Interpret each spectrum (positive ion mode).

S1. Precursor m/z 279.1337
* 70.0665=4
* 84.0823=7
* 86.0986=4
* 91.0546=17 = C7H7+
* 92.0605=3
* 100.0759=3
* 110.0719=4
* 112.0514=4
* 116.0708=29 = C5H10NO2+
* 118.0653=4
* 119.0491=21 = C8H7O+
* 120.0805=16
* 121.0840=4
* 122.0707=3
* 123.0794=11
* 129.1023=6
* 130.0848=3
* 136.0755=100 = C8H10NO+
* 137.0790=11
* 152.0557=7
* 164.0930=4
* 175.0853=4
Which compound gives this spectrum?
Level 3: C14H18N2O4 | [M+H]+ | tyrosyl-proline or isomer | NC(Cc1ccc(O)cc1)C(=O)N1CCCC1C(=O)O. Compound class: Organic acids and derivatives / Carboxylic acids and derivatives. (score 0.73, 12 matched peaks). RT = 2.7 min

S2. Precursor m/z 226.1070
* 80.0500=2
* 82.0672=7
* 101.0614=6
* 108.0479=2
* 111.0448=2
* 124.0384=2
* 125.0479=3
* 125.0715=2
* 126.0551=100 = C6H8NO2+
* 127.0389=30 = C6H7O3+ (loss of C5H9NO)
* 136.0769=3
* 138.0894=3
* 152.0703=3
* 156.9771=2
* 164.0680=3
* 166.0870=4
* 174.9875=5
* 184.9680=4
* 190.0862=3
* 207.1163=3
* 208.0953=13
* 226.1070=63 = precursor
Identity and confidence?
Ion C11H16NO4+, likely [M+H]+ of C11H15NO4; structure open. (p = 0.94). RT = 2.7 min.
Ranked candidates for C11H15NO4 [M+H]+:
  5-(3-hydroxy-2-methyl-4-oxo-1-pyridinyl)pentanoic acid, Cc1c(O)c(=O)ccn1CCCCC(=O)O (0.22)
  not listed (0.78)

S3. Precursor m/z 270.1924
* 84.0818=5 = C5H10N+
* 86.0977=7
* 98.0611=27 = C5H8NO+
* 103.0547=4
* 110.0616=4
* 113.1075=5 = C6H13N2+
* 120.0807=17
* 129.1024=4
* 136.0751=4
* 138.1267=9
* 140.0708=13 = C7H10NO2+
* 141.1021=17 = C7H13N2O+
* 166.1225=10 = C10H16NO+
* 169.0984=7
* 175.1171=4
* 183.1491=69 = C10H19N2O+ (loss of C2H5N3O)
* 184.1517=8
* 211.1438=100 = C11H19N2O2+ (loss of CH5N3)
* 212.1481=8
* 224.1284=7
* 253.1649=5
* 270.1914=21 = precursor
What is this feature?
Ion C12H24N5O2+, likely [M+H]+ of C12H23N5O2; structure open. Likely class: Carboxylic acids and derivatives. (p = 0.95). RT = 2.8 min.
Ranked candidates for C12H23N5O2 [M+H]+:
  cyclo(L-Leu-Arg), CC(C)CC1NC(=O)C(CCCNC(=N)N)NC1=O (0.44)
  CCC(C)C1NC(=O)C(CCCNC(=N)N)NC1=O (in silico) (0.07)
  not listed (0.49)

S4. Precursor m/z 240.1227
* 74.0628=1
* 83.0498=2
* 84.0831=6
* 86.0970=2
* 101.0607=5 = C5H9O2+
* 110.0725=3
* 120.0809=4
* 125.0472=59 = C6H7NO2+•
* 126.0516=2
* 132.0773=2
* 136.0744=2
* 139.0612=2
* 140.0710=100 = C7H10NO2+
* 141.0711=4
* 148.1119=2
* 152.0714=3
* 156.0759=2
* 166.0850=3
* 177.0745=2
* 192.0262=2
* 221.1250=2
* 240.1227=36 = precursor
What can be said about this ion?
Ion C12H18NO4+, likely [M+H]+ of C12H17NO4; structure open. (p = 0.96). RT = 2.9 min

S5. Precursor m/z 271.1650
* 82.0676=1
* 84.0821=2
* 91.0553=1 = C7H7+
* 94.0659=6 = C6H8N+
* 98.0966=3 = C6H12N+
* 100.0754=2 = C5H10NO+
* 101.0604=3 = C5H9O2+
* 108.0454=1 = C6H6NO+
* 108.0815=6 = C7H10N+
* 110.0694=1
* 126.0920=5 = C7H12NO+
* 128.0705=1 = C6H10NO2+
* 136.0761=18 = C8H10NO+
* 137.0798=2
* 138.0913=2 = C8H12NO+
* 144.1022=4 = C7H14NO2+
* 152.0705=4 = C8H10NO2+
* 153.1027=2 = C8H13N2O+
* 154.0867=10 = C8H12NO2+
* 171.1135=7 = C8H15N2O2+
* 253.1545=3 = C13H21N2O3+ (loss of H2O)
* 271.1654=100 = precursor
What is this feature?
Ion C13H23N2O4+, likely [M+H]+ of C13H22N2O4; structure open. (p = 0.78). RT = 3.0 min.
Ranked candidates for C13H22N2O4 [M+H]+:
  O=C(O)CCCCN=CCC=NCCCCC(=O)O (in silico) (0.10)
  not listed (0.90)

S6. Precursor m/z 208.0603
* 91.0560=1
* 92.0503=2
* 96.0461=1
* 106.0656=1
* 107.0482=2
* 116.0495=14 = C8H6N+ (loss of C2H4O4)
* 117.0535=1
* 134.0599=19 = C8H8NO+ (loss of C2H2O3)
* 135.0661=1
* 138.0564=1
* 144.0447=31 = C9H6NO+ (loss of CH2O2 + H2O)
* 145.0483=2
* 148.0394=7 = C8H6NO2+ (loss of C2H4O2)
* 162.0549=100 = C9H8NO2+ (loss of CH2O2)
* 163.0584=8
* 174.9844=2
Best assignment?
Ion C10H10NO4+, likely [M+H]+ of C10H9NO4; structure open. Likely class: Indoles and derivatives. (p = 1.00). RT = 3.1 min.
Ranked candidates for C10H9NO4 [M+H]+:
  2-(7-hydroxy-2-oxo-1,3-dihydroindol-3-yl)acetic acid, O=C(O)CC1C(=O)Nc2c(O)cccc21 (0.14)
  2-(6-hydroxy-2-oxo-1,3-dihydroindol-3-yl)acetic acid, O=C(O)CC1C(=O)Nc2cc(O)ccc21 (0.05)
  2-(5-hydroxy-2-oxo-1,3-dihydroindol-3-yl)acetic acid, O=C(O)CC1C(=O)Nc2ccc(O)cc21 (in silico) (0.03)
  not listed (0.78)

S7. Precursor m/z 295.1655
* 83.0516=5
* 84.0813=9 = C5H10N+
* 86.0973=9 = C5H12N+
* 91.0551=10 = C7H7+
* 95.0613=8 = C5H7N2+
* 97.0764=8 = C5H9N2+
* 101.0602=11 = C5H9O2+
* 110.0709=6
* 119.0491=14 = C8H7O+
* 120.0810=12
* 121.0742=5
* 129.1033=5 = C6H13N2O+
* 130.0855=6 = C6H12NO2+
* 133.0751=15
* 136.0749=77
* 137.0778=5
* 162.0405=14
* 177.1019=10 = C10H13N2O+
* 195.1124=84 = C10H15N2O2+
* 196.1157=11
* 197.1279=24 = C10H17N2O2+ (loss of C5H6O2)
* 295.1648=100 = precursor
What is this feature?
Composition C15H23N2O4+; not identified further. (p = 0.99). RT = 3.1 min

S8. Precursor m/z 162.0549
* 89.0399=20
* 90.0423=1
* 116.0498=100 = C8H6N+ (loss of CH2O2)
* 117.0530=7
* 129.0452=1
* 134.0602=6 = C8H8NO+ (loss of CO)
* 144.0444=83 = C9H6NO+ (loss of H2O)
* 145.0474=7
* 154.0405=3
* 162.0550=94 = precursor
Which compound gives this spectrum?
Composition C9H8NO2+; not identified further. Likely class: Quinolines and derivatives. (p = 1.00). RT = 3.3 min

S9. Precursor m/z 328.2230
* 70.0670=68
* 72.0830=16
* 84.0821=9
* 86.0980=48
* 107.0514=4
* 110.0716=12 = C5H8N3+
* 120.0805=14
* 129.1018=6 = C6H13N2O+
* 130.0863=9 = C6H12NO2+
* 132.1005=5
* 136.0763=18 = C8H10NO+
* 147.1128=6 = C6H15N2O2+
* 169.1333=100 = C9H17N2O+
* 170.1364=9
* 185.1644=11 = C10H21N2O+
* 197.1283=11 = C10H17N2O2+
* 215.1390=8 = C10H19N2O3+
* 217.1542=5 = C10H21N2O3+
* 231.1703=14 = C11H23N2O3+ (loss of C5H7NO)
* 325.1752=4
* 326.1786=4
* 328.2240=7 = precursor
What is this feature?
Ion C16H30N3O4+, likely [M+H]+ of C16H29N3O4; structure open. (p = 0.96). RT = 3.4 min.
Ranked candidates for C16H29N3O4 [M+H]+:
  Pro-Val-Ile, CCC(C)C(NC(=O)C(NC(=O)C1CCCN1)C(C)C)C(=O)O (0.20)
  not listed (0.80)

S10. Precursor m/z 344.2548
* 70.0670=20
* 72.0835=24
* 84.0824=3
* 86.0975=100 = C5H12N+
* 87.1004=8
* 110.0723=9
* 120.0823=5
* 130.0872=4 = C6H12NO2+
* 132.1013=11 = C6H14NO2+
* 136.0757=6 = C8H10NO+
* 142.1247=3
* 156.0764=6 = C6H10N3O2+
* 183.1498=25 = C10H19N2O+
* 184.1538=4
* 185.1644=41 = C10H21N2O+
* 187.1440=6 = C9H19N2O2+
* 199.1802=6 = C11H23N2O+
* 213.1603=4
* 229.1544=14 = C11H21N2O3+
* 231.1667=4
* 235.1166=4
* 245.1858=8 = C12H25N2O3+ (loss of C5H9NO)
Which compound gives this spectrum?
Ion C17H34N3O4+, likely [M+H]+ of C17H33N3O4; structure open. (p = 0.96). RT = 3.6 min

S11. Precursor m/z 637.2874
* 120.0811=9
* 136.0747=7
* 140.0703=7 = C7H10NO2+
* 164.0711=10 = C9H10NO2+
* 166.0863=18 = C9H12NO2+
* 287.1397=9 = C16H19N2O3+
* 307.1660=8 = C16H23N2O4+
* 311.1389=47 = C18H19N2O3+
* 312.1439=13
* 313.1183=9 = C17H17N2O4+
* 313.1542=17 = C18H21N2O3+
* 337.1205=18 = C22H15N3O+•
* 338.1247=13 = C16H20NO7+
* 339.1338=18 = C19H19N2O4+
* 385.1409=7 = C20H21N2O6+
* 452.2183=100 = C25H30N3O5+
* 453.2220=33
* 478.1970=26 = C26H28N3O6+
* 479.2038=14 = C23H31N2O9+
* 593.2982=7 = C32H41N4O7+ (loss of CO2)
* 619.2765=27 = C33H39N4O8+ (loss of H2O)
* 620.2818=11
What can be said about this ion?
Ion C33H41N4O9+, likely [M+H]+ of C33H40N4O9; structure open. (p = 0.94). RT = 3.9 min.
Ranked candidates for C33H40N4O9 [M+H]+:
  CC1=C(CCC(=O)O)C(=Cc2[nH]c(CC3NC(=O)C(C(O)CO)=C3C)c(C)c2CCC(=O)O)N=C1C=C1NC(=O)C(C)=C1CCO (in silico) (0.06)
  Cc1c(C=O)[nH]c(Cc2[nH]c3c(c2C)C(=O)C(C(=O)O)C3c2[nH]c(CC3NC(=O)C(CO)C3C)c(C)c2CCC(=O)O)c1CCO (in silico) (0.04)
  not listed (0.90)

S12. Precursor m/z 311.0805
* 65.0411=2
* 84.0820=2
* 92.0505=23 = C6H6N+
* 93.0675=2
* 108.0452=41 = C6H6NO+
* 110.0622=3
* 127.0510=3 = C5H7N2O2+
* 135.0794=2
* 135.1183=2
* 140.0494=4
* 141.0541=3 = C7H9O3+
* 154.0621=10 = C6H8N3O2+
* 155.0670=7
* 156.0113=42 = C6H6NO2S+
* 156.0766=100 = C6H10N3O2+
* 157.0787=8
* 173.0576=8
* 194.0654=2
* 218.0236=11 = C6H8N3O4S+ (loss of C6H7N)
* 230.0803=7
* 245.1042=12 = C12H13N4O2+ (loss of H2O2S)
* 311.0818=17 = precursor
Which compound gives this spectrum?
Sulfadimethoxine, C12H14N4O4S, [M+H]+, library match (level 2). SMILES COc1cc(NS(=O)(=O)c2ccc(N)cc2)nc(OC)n1 Could also be Sulfadoxine (COc1ncnc(NS(=O)(=O)c2ccc(N)cc2)c1OC). Compound class: Benzenoids / Benzene and substituted derivatives. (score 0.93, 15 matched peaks). RT = 4.3 min

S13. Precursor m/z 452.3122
* 83.0616=3
* 95.0617=5
* 110.0714=40 = C5H8N3+
* 120.0807=6
* 124.0777=3
* 130.0643=4 = C9H8N+
* 140.0704=10 = C7H10NO2+
* 144.1012=4 = C7H14NO2+
* 156.0762=43 = C6H10N3O2+
* 157.0822=4
* 187.1522=3
* 404.2948=4
* 406.3068=18 = C23H40N3O3+ (loss of CH2O2)
* 407.3124=9
* 408.3208=5 = C23H42N3O3+ (loss of CO2)
* 432.2629=3
* 449.2615=3
* 450.2962=8
* 452.3117=100 = precursor
Annotation?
Ion C24H42N3O5+, likely [M+H]+ of C24H41N3O5; structure open. Likely class: Carboxylic acids and derivatives. (p = 0.92). RT = 4.6 min.
Ranked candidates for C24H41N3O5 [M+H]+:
  O=C(O)CCCCCCCCCCCCCCCCC(=O)NC(Cc1cnc[nH]1)C(=O)O (in silico) (0.12)
  O=C(CCCCCCCC1OC1CCCCCCCCO)NC(Cc1cnc[nH]1)C(=O)O (in silico) (0.04)
  not listed (0.84)

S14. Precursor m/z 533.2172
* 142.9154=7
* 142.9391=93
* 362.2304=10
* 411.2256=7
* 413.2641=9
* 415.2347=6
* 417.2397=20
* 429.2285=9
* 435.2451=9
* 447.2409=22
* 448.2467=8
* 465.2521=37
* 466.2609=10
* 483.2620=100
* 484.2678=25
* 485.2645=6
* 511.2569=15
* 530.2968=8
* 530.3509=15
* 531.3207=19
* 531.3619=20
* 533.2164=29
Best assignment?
No confident match or formula. RT = 5.0 min

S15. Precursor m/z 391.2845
* 109.1016=11 = C8H13+
* 119.0857=13 = C9H11+
* 121.1016=16 = C9H13+
* 133.1013=20 = C10H13+
* 135.1167=21 = C10H15+
* 145.1011=18 = C11H13+
* 147.1169=27 = C11H15+
* 149.1322=13 = C11H17+
* 159.1171=54 = C12H15+
* 161.1323=32 = C12H17+
* 173.1322=20 = C13H17+
* 175.1482=12 = C13H19+
* 177.1279=12 = C12H17O+
* 185.1330=13 = C14H17+
* 195.1368=13
* 199.1483=18 = C15H19+
* 213.1633=16 = C16H21+
* 254.2021=13 = C19H26+•
* 337.2515=24 = C24H33O+ (loss of 3 H2O)
* 355.2635=100 = C24H35O2+ (loss of 2 H2O)
* 356.2665=25
* 373.2735=12 = C24H37O3+ (loss of H2O)
What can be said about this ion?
Ion C24H39O4+, likely [M+H]+ of C24H38O4; structure open. Likely class: Steroids and steroid derivatives. (p = 0.81). RT = 5.1 min.
Ranked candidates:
  CC(CCC(=O)O)C1CCC2C3CC(=O)C4CC(O)CCC4(C)C3CCC12C as [M+H]+ (0.16)
  3beta,7beta-Dihydroxychol-5-en-24-oic Acid, CC(CCC(=O)O)C1CCC2C3C(O)C=C4CC(O)CCC4(C)C3CCC12C as [M+H]+ (0.06)
  Muricholic acid, CC(CCC(=O)O)C1CCC2C3C(O)C(O)C4CC(O)CCC4(C)C3CCC12C as [M+H-H2O]+ (0.04)
  12alpha-hydroxy-3-oxo-5beta-cholan-24-oate, CC(CCC(=O)O)C1CCC2C3CCC4CC(=O)CCC4(C)C3CC(O)C12C as [M+H]+ (0.04)
  not listed (0.70)

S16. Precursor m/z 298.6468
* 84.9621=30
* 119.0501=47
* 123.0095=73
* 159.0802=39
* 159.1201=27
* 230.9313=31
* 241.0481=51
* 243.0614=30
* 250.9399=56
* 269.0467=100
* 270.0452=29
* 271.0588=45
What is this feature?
Unknown. RT = 5.4 min

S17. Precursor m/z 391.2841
* 95.0868=16
* 105.0704=18 = C8H9+
* 107.0857=18 = C8H11+
* 119.0845=16
* 133.1014=41 = C10H13+
* 135.1159=19
* 145.1008=31 = C11H13+
* 147.1157=45
* 159.1172=64 = C12H15+
* 161.1317=44 = C12H17+
* 185.1315=18
* 187.1486=18 = C14H19+
* 199.1470=17
* 201.1649=32 = C15H21+
* 213.1635=31 = C16H21+
* 215.1801=48 = C16H23+
* 309.2558=28
* 327.2682=31 = C23H35O+ (loss of CH2O2 + H2O)
* 337.2502=29
* 355.2623=100 = C24H35O2+ (loss of 2 H2O)
* 356.2683=28
* 373.2717=28
Annotation?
Ion C24H39O4+, likely [M+H]+ of C24H38O4; structure open. Likely class: Steroids and steroid derivatives. (p = 0.78). RT = 5.8 min.
Ranked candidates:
  CC(CCC(=O)O)C1CCC2C3CC(=O)C4CC(O)CCC4(C)C3CCC12C as [M+H]+ (0.16)
  3beta,7beta-Dihydroxychol-5-en-24-oic Acid, CC(CCC(=O)O)C1CCC2C3C(O)C=C4CC(O)CCC4(C)C3CCC12C as [M+H]+ (0.06)
  Muricholic acid, CC(CCC(=O)O)C1CCC2C3C(O)C(O)C4CC(O)CCC4(C)C3CCC12C as [M+H-H2O]+ (0.04)
  12alpha-hydroxy-3-oxo-5beta-cholan-24-oate, CC(CCC(=O)O)C1CCC2C3CCC4CC(=O)CCC4(C)C3CC(O)C12C as [M+H]+ (0.04)
  not listed (0.70)

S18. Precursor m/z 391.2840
* 107.0856=11 = C8H11+
* 119.0852=9 = C9H11+
* 131.0853=8 = C10H11+
* 133.1011=10 = C10H13+
* 145.1011=59 = C11H13+
* 147.1163=21 = C11H15+
* 149.1322=24 = C11H17+
* 159.1166=17 = C12H15+
* 161.1328=12 = C12H17+
* 185.1318=9 = C14H17+
* 187.1474=9
* 199.1477=26 = C15H19+
* 201.1631=17 = C15H21+
* 213.1627=20
* 215.1792=22 = C16H23+
* 227.1785=11
* 309.2571=100 = C23H33+ (loss of CH6O4)
* 310.2610=24
* 319.2413=9 = C24H31+ (loss of H8O4)
* 337.2517=26 = C24H33O+ (loss of 3 H2O)
* 355.2626=52 = C24H35O2+ (loss of 2 H2O)
* 356.2647=13
What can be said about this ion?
12-Ketolithocholic acid, C24H38O4, [M+H]+, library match (level 2). SMILES C(CC(C)C1CCC2C3CCC4CC(O)CCC4(C)C3CC(=O)C12C)C(=O)O. Belongs to Steroids and steroid derivatives. RT = 6.0 min

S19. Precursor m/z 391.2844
* 107.0855=12 = C8H11+
* 119.0850=11 = C9H11+
* 121.1009=9 = C9H13+
* 133.1012=11 = C10H13+
* 145.1014=63 = C11H13+
* 147.1161=19 = C11H15+
* 149.1325=25 = C11H17+
* 159.1164=18 = C12H15+
* 161.1327=15 = C12H17+
* 199.1479=25 = C15H19+
* 201.1624=19
* 213.1632=21 = C16H21+
* 215.1786=24
* 227.1450=9
* 245.1517=10
* 309.2573=100 = C23H33+ (loss of CH6O4)
* 310.2600=24
* 319.2414=13 = C24H31+ (loss of H8O4)
* 337.2519=30 = C24H33O+ (loss of 3 H2O)
* 355.2621=53 = C24H35O2+ (loss of 2 H2O)
* 356.2672=12
* 373.2749=13 = C24H37O3+ (loss of H2O)
What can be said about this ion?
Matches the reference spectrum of 12-Ketolithocholic acid. Formula C24H38O4, ion [M+H]+, structure OC(=O)CCC(C)C1CCC2C3CCC4CC(O)CCC4(C)C3CC(=O)C12C. Belongs to Lipids and lipid-like molecules > Steroids and steroid derivatives. RT = 6.0 min

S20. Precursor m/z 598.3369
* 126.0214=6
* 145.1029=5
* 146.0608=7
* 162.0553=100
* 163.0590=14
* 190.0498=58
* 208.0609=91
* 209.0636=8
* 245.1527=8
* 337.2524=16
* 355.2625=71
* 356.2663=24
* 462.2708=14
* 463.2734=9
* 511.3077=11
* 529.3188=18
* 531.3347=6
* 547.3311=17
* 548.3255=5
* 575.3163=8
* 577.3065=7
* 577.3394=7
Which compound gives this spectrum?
Not annotated. RT = 6.1 min

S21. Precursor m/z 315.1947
* 109.1026=5
* 121.1012=5
* 131.0848=7 = C10H11+
* 143.0872=3
* 145.0658=12 = C10H9O+
* 147.0810=11 = C10H11O+
* 157.0643=7 = C11H9O+
* 171.0822=12
* 171.1176=3 = C13H15+
* 173.0972=4 = C12H13O+
* 187.1120=100 = C13H15O+
* 188.1124=9
* 199.1121=16 = C14H15O+
* 209.1331=8 = C16H17+
* 213.1274=17 = C15H17O+
* 215.1425=3
* 227.1420=6
* 251.1772=3
* 271.2076=4
* 283.1534=3
* 313.2366=5
* 315.1982=14 = precursor
Which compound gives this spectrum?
Putatively 1,4a-dimethyl-9-oxo-7-propan-2-yl-3,4,10,10a-tetrahydro-2H-phenanthrene-1-carboxylic acid (C20H26O3, [M+H]+): CC(C)c1ccc2c(c1)C(=O)CC1C(C)(C(=O)O)CCCC21C. Compound class: Prenol lipids. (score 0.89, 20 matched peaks). RT = 6.6 min

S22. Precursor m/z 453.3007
* 95.0862=21 = C7H11+
* 107.0862=16 = C8H11+
* 111.0794=46
* 123.0809=100 = C8H11O+
* 124.0852=13
* 135.1147=18
* 137.0972=14 = C9H13O+
* 147.1190=21
* 159.1171=22 = C12H15+
* 161.1336=22 = C12H17+
* 165.1266=18 = C11H17O+
* 173.1326=20 = C13H17+
* 177.1258=13
* 179.1432=15 = C12H19O+
* 185.1328=17 = C14H17+
* 187.1485=15 = C14H19+
* 191.1439=21 = C13H19O+
* 201.1628=15
* 227.1791=12 = C17H23+
* 391.3009=13 = C28H39O+ (loss of CH2O3)
* 407.2941=14 = C28H39O2+ (loss of CH2O2)
* 453.2948=18
Annotation?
Composition C29H41O4+; not identified further. (p = 0.97). RT = 6.7 min

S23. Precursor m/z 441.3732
* 95.0867=68
* 107.0859=54 = C8H11+
* 109.1017=51 = C8H13+
* 119.0861=38 = C9H11+
* 121.1021=56 = C9H13+
* 123.1173=38 = C9H15+
* 133.1016=61 = C10H13+
* 135.1170=69 = C10H15+
* 147.1174=49 = C11H15+
* 149.1323=67 = C11H17+
* 159.1163=39 = C12H15+
* 161.1325=79 = C12H17+
* 163.1481=100 = C12H19+
* 175.1482=65 = C13H19+
* 177.1631=40 = C13H21+
* 189.1640=59 = C14H21+
* 201.1629=45
* 203.1794=82 = C15H23+
* 215.1792=67 = C16H23+
* 229.1947=73 = C17H25+
* 247.2062=36 = C17H27O+
* 423.3623=52 = C30H47O+ (loss of H2O)
Identity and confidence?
Composition C30H49O2+; not identified further. Likely class: Prenol lipids. (p = 1.00). RT = 7.5 min

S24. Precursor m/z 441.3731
* 95.0862=72 = C7H11+
* 107.0862=57 = C8H11+
* 109.1014=59 = C8H13+
* 119.0860=46 = C9H11+
* 121.1015=70 = C9H13+
* 133.1015=54 = C10H13+
* 135.1171=80 = C10H15+
* 147.1168=60 = C11H15+
* 149.1324=66 = C11H17+
* 159.1171=43 = C12H15+
* 161.1329=84 = C12H17+
* 163.1479=100 = C12H19+
* 173.1319=32 = C13H17+
* 175.1480=70 = C13H19+
* 177.1635=41 = C13H21+
* 189.1637=54 = C14H21+
* 201.1634=48 = C15H21+
* 203.1784=81
* 215.1793=64 = C16H23+
* 229.1950=68 = C17H25+
* 247.2056=34 = C17H27O+
* 423.3634=53 = C30H47O+ (loss of H2O)
Identity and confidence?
Level 2: Soyaspongenol C | C30H48O2 | [M+H]+ | CC1(C)C=CC2(C)CCC3(C)C(=CCC4C5(C)CCC(O)C(C)(CO)C5CCC43C)C2C1. Belongs to Lipids and lipid-like molecules / Prenol lipids. RT = 7.5 min

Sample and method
Sample origin: Mus musculus
MS platform: maXis
Preparation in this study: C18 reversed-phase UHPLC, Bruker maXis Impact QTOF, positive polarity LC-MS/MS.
Study design: Untargeted LC-MS/MS metabolomics of mouse samples from a study of type I and type II natural killer T cells in non-alcoholic steatohepatitis.
Sample: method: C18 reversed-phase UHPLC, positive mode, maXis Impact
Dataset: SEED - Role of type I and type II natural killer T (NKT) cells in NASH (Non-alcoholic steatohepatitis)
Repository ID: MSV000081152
